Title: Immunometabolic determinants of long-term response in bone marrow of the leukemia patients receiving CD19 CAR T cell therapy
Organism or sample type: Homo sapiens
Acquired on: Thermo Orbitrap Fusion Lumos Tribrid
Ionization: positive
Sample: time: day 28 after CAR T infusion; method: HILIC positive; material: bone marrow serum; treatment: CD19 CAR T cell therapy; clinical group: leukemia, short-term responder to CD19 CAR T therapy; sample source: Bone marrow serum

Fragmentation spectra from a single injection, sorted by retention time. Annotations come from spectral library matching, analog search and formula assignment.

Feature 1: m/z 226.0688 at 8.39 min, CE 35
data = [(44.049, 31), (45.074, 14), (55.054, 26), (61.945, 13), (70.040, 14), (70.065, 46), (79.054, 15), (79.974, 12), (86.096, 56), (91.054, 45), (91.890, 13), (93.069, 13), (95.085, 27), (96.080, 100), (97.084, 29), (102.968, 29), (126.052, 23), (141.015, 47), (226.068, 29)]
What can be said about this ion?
Ion C8H13NNaO5+, likely [M+Na]+ of C8H13NO5; structure open. This ion alone may not settle the call. Estimated probability 0.93.
Assigned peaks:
  44.049: C2H6N+ (loss of C6H7NaO5)
  55.054: C4H7+ (loss of C4H6NNaO5)
  70.065: C4H8N+ (loss of C4H5NaO5)
  79.054: C6H7+ (loss of C2H6NNaO5)
  86.096: C5H12N+ (loss of C3HNaO5)
  91.054: C7H7+ (loss of CH6NNaO5)
  93.069: C7H9+ (loss of CH4NNaO5)
  95.085: C7H11+ (loss of CH2NNaO5)
  96.080: C6H10N+ (loss of C2H3NaO5)
  126.052: C4H9NNaO2+ (loss of C4H4O3)
  141.015: C4H6NaO4+ (loss of C4H7NO)
  226.068: C8H13NNaO5+ (precursor)

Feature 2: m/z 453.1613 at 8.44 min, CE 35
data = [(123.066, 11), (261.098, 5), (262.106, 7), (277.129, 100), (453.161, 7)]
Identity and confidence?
Ion C19H25N4O9+, likely [M+H]+ of C19H24N4O9; structure open. Estimated probability 0.91.
Assigned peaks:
  123.066: C5H7N4+
  261.098: C12H13N4O3+ (loss of C7H12O6)
  262.106: C14H16NO4+ (loss of C5H9N3O5)
  277.129: C13H17N4O3+ (loss of C6H8O6)
  453.161: C19H25N4O9+ (precursor)

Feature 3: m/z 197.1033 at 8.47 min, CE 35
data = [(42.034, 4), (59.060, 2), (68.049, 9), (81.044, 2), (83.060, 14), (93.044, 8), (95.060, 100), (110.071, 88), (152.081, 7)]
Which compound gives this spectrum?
Ion C8H13N4O2+, likely [M+H]+ of C8H12N4O2; structure open. Estimated probability 0.90.
Assigned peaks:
  68.049: C4H6N+ (loss of C4H7N3O2)
  83.060: C4H7N2+ (loss of C4H6N2O2)
  93.044: C5H5N2+ (loss of C3H8N2O2)
  95.060: C5H7N2+ (loss of C3H6N2O2)
  110.071: C5H8N3+ (loss of C3H5NO2)
  152.081: C7H10N3O+ (loss of CH3NO)
Candidates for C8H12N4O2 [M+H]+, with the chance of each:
  2-acetamido-3-(1H-imidazol-5-yl)propanamide, CC(=O)NC(Cc1cnc[nH]1)C(N)=O: 0.43
  N-acetyl-2-amino-3-(1H-imidazol-5-yl)propanamide, CC(=O)NC(=O)C(N)Cc1cnc[nH]1: 0.32
  something else: 0.25

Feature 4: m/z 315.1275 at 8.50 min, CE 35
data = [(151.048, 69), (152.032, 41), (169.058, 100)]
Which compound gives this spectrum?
Ion formula C10H20N4NaO6+; adduct and structure open. Estimated probability 0.96.
Assigned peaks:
  151.048: C5H8N2NaO2+ (loss of C5H12N2O4)
  152.032: C5H7NNaO3+ (loss of C5H13N3O3)
  169.058: C5H10N2NaO3+ (loss of C5H10N2O3)

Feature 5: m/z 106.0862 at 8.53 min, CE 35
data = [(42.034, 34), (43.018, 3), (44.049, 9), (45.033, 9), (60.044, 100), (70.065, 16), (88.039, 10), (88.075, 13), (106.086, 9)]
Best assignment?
Ion C4H12NO2+, likely [M+H]+ of C4H11NO2; structure open. Estimated probability 1.00.
Assigned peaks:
  42.034: C2H4N+ (loss of C2H8O2)
  44.049: C2H6N+ (loss of C2H6O2)
  45.033: C2H5O+ (loss of C2H7NO)
  60.044: C2H6NO+ (loss of C2H6O)
  70.065: C4H8N+ (loss of 2 H2O)
  88.075: C4H10NO+ (loss of H2O)
  106.086: C4H12NO2+ (precursor)
Candidates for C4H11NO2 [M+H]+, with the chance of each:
  Diethanolamine, OCCNCCO: 0.13
  something else: 0.87

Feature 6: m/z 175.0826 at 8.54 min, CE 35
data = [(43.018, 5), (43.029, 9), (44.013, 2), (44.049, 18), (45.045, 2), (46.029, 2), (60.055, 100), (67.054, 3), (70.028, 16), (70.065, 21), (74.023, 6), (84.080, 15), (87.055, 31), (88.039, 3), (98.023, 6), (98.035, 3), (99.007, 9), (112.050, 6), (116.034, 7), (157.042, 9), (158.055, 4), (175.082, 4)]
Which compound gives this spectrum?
Ion C5H11N4O3+, likely [M+H]+ of C5H10N4O3; structure open. Estimated probability 0.95.
Assigned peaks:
  43.018: C2H3O+ (loss of C3H8N4O2)
  44.049: C2H6N+ (loss of C3H5N3O3)
  70.028: C3H4NO+ (loss of C2H7N3O2)
  70.065: C4H8N+ (loss of CH3N3O3)
  74.023: C2H4NO2+ (loss of C3H7N3O)
  87.055: C3H7N2O+ (loss of C2H4N2O2)
  98.023: C4H4NO2+ (loss of CH7N3O)
  112.050: C4H6N3O+ (loss of CH5NO2)
  116.034: C4H6NO3+ (loss of CH5N3)
  158.055: C5H8N3O3+ (loss of NH3)
  175.082: C5H11N4O3+ (precursor)
Candidates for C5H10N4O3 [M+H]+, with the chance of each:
  N=C(N)NC(CC(N)=O)C(=O)O (in silico): 0.14
  N=C(N)NC(=O)CC(N)C(=O)O (in silico): 0.08
  something else: 0.78

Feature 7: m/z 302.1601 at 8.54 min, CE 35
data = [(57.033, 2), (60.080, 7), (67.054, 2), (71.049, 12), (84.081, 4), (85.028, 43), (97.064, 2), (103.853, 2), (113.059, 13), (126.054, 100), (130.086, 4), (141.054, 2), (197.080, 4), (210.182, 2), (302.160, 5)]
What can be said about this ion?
Lipid: CAR 7:2;O2 (C14H23NO6, [M+H]+).
Assigned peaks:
  60.080: C3H10N+
  71.049: C4H7O+
  85.028: C4H5O2+
  113.059: C6H9O2+ (loss of C8H15NO4)
  126.054: C6H8NO2+ (loss of C8H16O4)
  302.160: C14H24NO6+ (precursor)

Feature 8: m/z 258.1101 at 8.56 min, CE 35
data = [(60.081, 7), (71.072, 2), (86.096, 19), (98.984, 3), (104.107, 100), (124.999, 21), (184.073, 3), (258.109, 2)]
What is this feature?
Unknown.

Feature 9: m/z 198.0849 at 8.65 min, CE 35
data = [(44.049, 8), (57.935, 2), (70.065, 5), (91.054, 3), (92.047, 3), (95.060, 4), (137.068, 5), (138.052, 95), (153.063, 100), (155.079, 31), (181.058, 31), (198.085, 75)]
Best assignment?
C6H13N3O3, seen as [M+Na]+. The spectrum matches Citrulline, O=C(O)C(N)CCCNC(N)=O (MSI level 2).
Assigned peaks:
  92.047: C4H7NNa+ (loss of C2H6N2O3)
  137.068: C5H10N2NaO+ (loss of CH3NO2)
  138.052: C5H9NNaO2+ (loss of CH4N2O)
  153.063: C5H10N2NaO2+ (loss of CH3NO)
  155.079: C5H12N2NaO2+ (loss of HNCO)
  181.058: C6H10N2NaO3+ (loss of NH3)
  198.085: C6H13N3NaO3+ (precursor)

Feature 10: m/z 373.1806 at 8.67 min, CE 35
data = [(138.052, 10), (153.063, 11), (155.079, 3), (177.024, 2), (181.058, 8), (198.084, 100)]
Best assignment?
Ion formula C12H26N6NaO6+; adduct and structure open. Estimated probability 0.96.
Assigned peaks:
  138.052: C5H9NNaO2+
  153.063: C5H10N2NaO2+
  181.058: C6H10N2NaO3+ (loss of C6H16N4O3)
  198.084: C6H13N3NaO3+ (loss of C6H13N3O3)

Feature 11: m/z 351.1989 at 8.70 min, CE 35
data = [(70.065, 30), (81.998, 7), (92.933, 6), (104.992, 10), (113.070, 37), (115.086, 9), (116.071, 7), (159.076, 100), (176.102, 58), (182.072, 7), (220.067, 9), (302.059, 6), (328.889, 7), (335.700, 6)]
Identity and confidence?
Ion formula C12H27N6O6+; adduct and structure open. Estimated probability 1.00.
Assigned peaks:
  70.065: C4H8N+
  113.070: C5H9N2O+
  115.086: C5H11N2O+
  116.071: C5H10NO2+
  159.076: C6H11N2O3+ (loss of C6H16N4O3)
  176.102: C6H14N3O3+ (loss of C6H13N3O3)
  220.067: C5H10N5O5+ (loss of C7H17NO)

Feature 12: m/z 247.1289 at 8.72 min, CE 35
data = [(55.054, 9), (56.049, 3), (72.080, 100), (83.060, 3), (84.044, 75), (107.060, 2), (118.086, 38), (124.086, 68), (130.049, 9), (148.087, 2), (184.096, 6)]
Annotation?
Ion C10H19N2O5+, likely [M+H]+ of C10H18N2O5; structure open. Estimated probability 0.99.
Assigned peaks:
  55.054: C4H7+ (loss of C6H12N2O5)
  72.080: C4H10N+ (loss of C6H9NO5)
  84.044: C4H6NO+ (loss of C6H13NO4)
  118.086: C5H12NO2+ (loss of C5H7NO3)
  130.049: C5H8NO3+ (loss of C5H11NO2)
  184.096: C9H14NO3+ (loss of CH5NO2)
Candidates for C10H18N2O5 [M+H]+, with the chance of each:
  gamma-glutamylvaline, CC(C)C(NC(=O)CCC(N)C(=O)O)C(=O)O: 0.46
  2-amino-5-[[(1S)-1-carboxybutyl]amino]-5-oxopentanoic acid, CCCC(NC(=O)CCC(N)C(=O)O)C(=O)O: 0.08
  H-glu-val-oh, CC(C)C(NC(=O)C(N)CCC(=O)O)C(=O)O: 0.04
  something else: 0.42

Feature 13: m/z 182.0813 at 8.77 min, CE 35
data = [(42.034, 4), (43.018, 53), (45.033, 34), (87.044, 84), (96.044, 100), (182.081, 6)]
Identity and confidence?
Tentative composition C9H12NO3+. Estimated probability 0.85.
Assigned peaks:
  43.018: C2H3O+ (loss of C7H9NO2)
  45.033: C2H5O+ (loss of C7H7NO2)
  87.044: C4H7O2+ (loss of C5H5NO)
  96.044: C5H6NO+ (loss of C4H6O2)
  182.081: C9H12NO3+ (precursor)

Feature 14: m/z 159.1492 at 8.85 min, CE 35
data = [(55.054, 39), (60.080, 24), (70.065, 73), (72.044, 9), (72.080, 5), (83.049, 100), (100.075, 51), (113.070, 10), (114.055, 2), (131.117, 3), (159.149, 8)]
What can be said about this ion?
Ion formula C8H19N2O+; adduct and structure open. Estimated probability 1.00.
Assigned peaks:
  55.054: C4H7+ (loss of C4H12N2O)
  60.080: C3H10N+ (loss of C5H9NO)
  70.065: C4H8N+ (loss of C4H11NO)
  72.044: C3H6NO+ (loss of C5H13N)
  72.080: C4H10N+ (loss of C4H9NO)
  83.049: C5H7O+ (loss of C3H12N2)
  100.075: C5H10NO+ (loss of C3H9N)
  159.149: C8H19N2O+ (precursor)
Candidates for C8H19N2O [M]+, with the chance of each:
  (5-amino-5-oxopentyl)-trimethylazanium, C[N+](C)(C)CCCCC(N)=O: 0.07
  (5-amino-5-oxopentan-2-yl)-trimethylazanium, CC(CCC(N)=O)[N+](C)(C)C: 0.04
  CC(CC(N)=O)C[N+](C)(C)C (in silico): 0.03
  something else: 0.86

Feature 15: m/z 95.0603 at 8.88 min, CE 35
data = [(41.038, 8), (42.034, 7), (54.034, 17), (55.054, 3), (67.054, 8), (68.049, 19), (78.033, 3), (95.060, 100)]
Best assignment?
Ion formula C5H7N2+; adduct and structure open. Estimated probability 1.00.
Assigned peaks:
  41.038: C3H5+ (loss of C2H2N2)
  42.034: C2H4N+ (loss of C3H3N)
  54.034: C3H4N+ (loss of C2H3N)
  55.054: C4H7+ (loss of CN2)
  68.049: C4H6N+ (loss of HCN)
  78.033: C5H4N+ (loss of NH3)
  95.060: C5H7N2+ (precursor)

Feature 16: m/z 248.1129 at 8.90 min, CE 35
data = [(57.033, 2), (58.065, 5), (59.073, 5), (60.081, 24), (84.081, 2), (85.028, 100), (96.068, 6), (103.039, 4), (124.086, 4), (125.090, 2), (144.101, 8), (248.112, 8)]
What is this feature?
Malonylcarnitine, C10H17NO6, [M+H]+, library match (level 2). SMILES C(C(=O)O)C(=O)OC(CC(=O)[O-])C[N+](C)(C)C.
Assigned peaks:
  57.033: C3H5O+ (loss of C7H13NO5)
  58.065: C3H8N+ dimethyliminium
  60.081: C3H10N+ protonated trimethylamine
  85.028: C4H5O2+ acylcarnitine marker
  144.101: C7H14NO2+ (*C(CC(=O)[O-])C[N+](C)(C)C)
  248.112: C10H18NO6+ (precursor)

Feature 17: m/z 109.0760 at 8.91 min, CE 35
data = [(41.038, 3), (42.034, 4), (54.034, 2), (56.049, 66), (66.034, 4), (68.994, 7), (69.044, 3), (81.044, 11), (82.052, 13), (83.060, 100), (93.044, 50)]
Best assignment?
Ion formula C6H9N2+; adduct and structure open. Likely class: Azoles. Estimated probability 0.98.
Assigned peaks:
  56.049: C3H6N+ (loss of C3H3N)
  66.034: C4H4N+ (loss of C2H5N)
  81.044: C4H5N2+ (loss of C2H4)
  83.060: C4H7N2+ (loss of C2H2)
  93.044: C5H5N2+ (loss of CH4)

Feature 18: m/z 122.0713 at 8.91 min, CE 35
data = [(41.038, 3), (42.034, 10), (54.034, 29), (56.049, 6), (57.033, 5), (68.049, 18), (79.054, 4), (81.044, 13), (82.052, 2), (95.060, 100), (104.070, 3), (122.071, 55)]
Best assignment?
Ion formula C6H8N3+; adduct and structure open. Estimated probability 1.00.
Assigned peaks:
  42.034: C2H4N+ (loss of C4H4N2)
  54.034: C3H4N+ (loss of C3H4N2)
  56.049: C3H6N+ (loss of C3H2N2)
  68.049: C4H6N+ (loss of C2H2N2)
  81.044: C4H5N2+ (loss of C2H3N)
  95.060: C5H7N2+ (loss of HCN)
  122.071: C6H8N3+ (precursor)

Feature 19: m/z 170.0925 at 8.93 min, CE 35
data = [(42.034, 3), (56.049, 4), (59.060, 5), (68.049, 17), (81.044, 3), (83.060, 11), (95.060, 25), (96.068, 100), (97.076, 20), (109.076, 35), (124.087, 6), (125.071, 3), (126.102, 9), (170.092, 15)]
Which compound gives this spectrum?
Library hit: 3-methylhistidine; C7H11N3O2; [M+H]+; Cn1cncc1CC(N)C(=O)O. Could also be 1-Methyl-L-histidine (Cn1cnc(CC(N)C(=O)O)c1).
Assigned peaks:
  56.049: C3H6N+ (loss of C4H6N2O2)
  68.049: C4H6N+ (loss of C3H6N2O2)
  81.044: C4H5N2+ (loss of C3H7NO2)
  83.060: C4H7N2+ (loss of C3H5NO2)
  95.060: C5H7N2+ (loss of C2H5NO2)
  97.076: C5H9N2+ (loss of C2H3NO2)
  109.076: C6H9N2+ (loss of CH3NO2)
  125.071: C6H9N2O+ (loss of CH3NO)
  126.102: C6H12N3+ (loss of CO2)
  170.092: C7H12N3O2+ (precursor)

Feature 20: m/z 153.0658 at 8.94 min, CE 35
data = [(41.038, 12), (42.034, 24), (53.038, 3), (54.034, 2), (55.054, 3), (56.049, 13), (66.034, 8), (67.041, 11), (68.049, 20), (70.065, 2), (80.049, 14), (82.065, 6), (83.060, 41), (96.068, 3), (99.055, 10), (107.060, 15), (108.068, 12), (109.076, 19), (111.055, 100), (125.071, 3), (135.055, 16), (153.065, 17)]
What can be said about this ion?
Ion formula C7H9N2O2+; adduct and structure open. Estimated probability 1.00.
Assigned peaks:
  41.038: C3H5+ (loss of C4H4N2O2)
  42.034: C2H4N+ (loss of C5H5NO2)
  56.049: C3H6N+ (loss of C4H3NO2)
  66.034: C4H4N+ (loss of C3H5NO2)
  68.049: C4H6N+ (loss of C3H3NO2)
  80.049: C5H6N+ (loss of C2H3NO2)
  82.065: C5H8N+ (loss of C2HNO2)
  83.060: C4H7N2+ (loss of C3H2O2)
  99.055: C4H7N2O+ (loss of C3H2O)
  107.060: C6H7N2+ (loss of CH2O2)
  108.068: C6H8N2+•
  109.076: C6H9N2+ (loss of CO2)
  111.055: C5H7N2O+ (loss of C2H2O)
  135.055: C7H7N2O+ (loss of H2O)
  153.065: C7H9N2O2+ (precursor)

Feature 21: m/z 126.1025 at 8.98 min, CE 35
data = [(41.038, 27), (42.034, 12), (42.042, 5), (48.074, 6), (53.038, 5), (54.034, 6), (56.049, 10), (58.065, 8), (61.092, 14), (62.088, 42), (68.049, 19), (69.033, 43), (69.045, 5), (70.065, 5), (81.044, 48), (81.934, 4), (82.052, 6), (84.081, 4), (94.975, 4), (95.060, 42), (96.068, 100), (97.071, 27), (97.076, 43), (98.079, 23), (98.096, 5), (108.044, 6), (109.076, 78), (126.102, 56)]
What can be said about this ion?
Formula C6H11N3, ion [M+H]+. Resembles 3-methylhistamine (Cn1cncc1CCN) but not peak for peak; possibly an isomer.
Assigned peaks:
  41.038: C3H5+ (loss of C3H7N3)
  42.034: C2H4N+ (loss of C4H8N2)
  54.034: C3H4N+ (loss of C3H8N2)
  56.049: C3H6N+ (loss of C3H6N2)
  68.049: C4H6N+ (loss of C2H6N2)
  70.065: C4H8N+ (loss of C2H4N2)
  81.044: C4H5N2+ (loss of C2H7N)
  95.060: C5H7N2+ (loss of CH5N)
  97.076: C5H9N2+ (loss of CH3N)
  109.076: C6H9N2+ (loss of NH3)
  126.102: C6H12N3+ (precursor)

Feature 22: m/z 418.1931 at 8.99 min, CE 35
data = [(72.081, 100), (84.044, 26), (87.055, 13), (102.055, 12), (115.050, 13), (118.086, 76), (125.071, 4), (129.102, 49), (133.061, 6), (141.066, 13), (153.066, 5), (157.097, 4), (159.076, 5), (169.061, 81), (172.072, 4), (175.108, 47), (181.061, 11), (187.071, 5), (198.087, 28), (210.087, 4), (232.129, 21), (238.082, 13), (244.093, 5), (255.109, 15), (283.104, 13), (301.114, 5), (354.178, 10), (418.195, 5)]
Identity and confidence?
Ion C16H28N5O8+, likely [M+H]+ of C16H27N5O8; structure open. Estimated probability 1.00.
Assigned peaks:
  72.081: C4H10N+
  84.044: C4H6NO+
  87.055: C3H7N2O+
  102.055: C4H8NO2+
  115.050: C4H7N2O2+
  118.086: C5H12NO2+
  125.071: C6H9N2O+
  129.102: C6H13N2O+
  133.061: C4H9N2O3+
  141.066: C6H9N2O2+
  153.066: C7H9N2O2+
  157.097: C7H13N2O2+
  159.076: C6H11N2O3+
  169.061: C7H9N2O3+
  172.072: C6H10N3O3+
  175.108: C7H15N2O3+
  181.061: C8H9N2O3+
  187.071: C7H11N2O4+
  198.087: C8H12N3O3+
  210.087: C9H12N3O3+
  232.129: C9H18N3O4+ (loss of C7H10N2O4)
  244.093: C9H14N3O5+ (loss of C7H14N2O3)
  283.104: C13H17NO6+•
  418.195: C16H28N5O8+ (precursor)
Candidates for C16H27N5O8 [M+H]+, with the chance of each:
  CC(C)C(NC(=O)CNC(=O)CNC(=O)CNC(=O)C(N)CCC(=O)O)C(=O)O (in silico): 0.21
  something else: 0.79
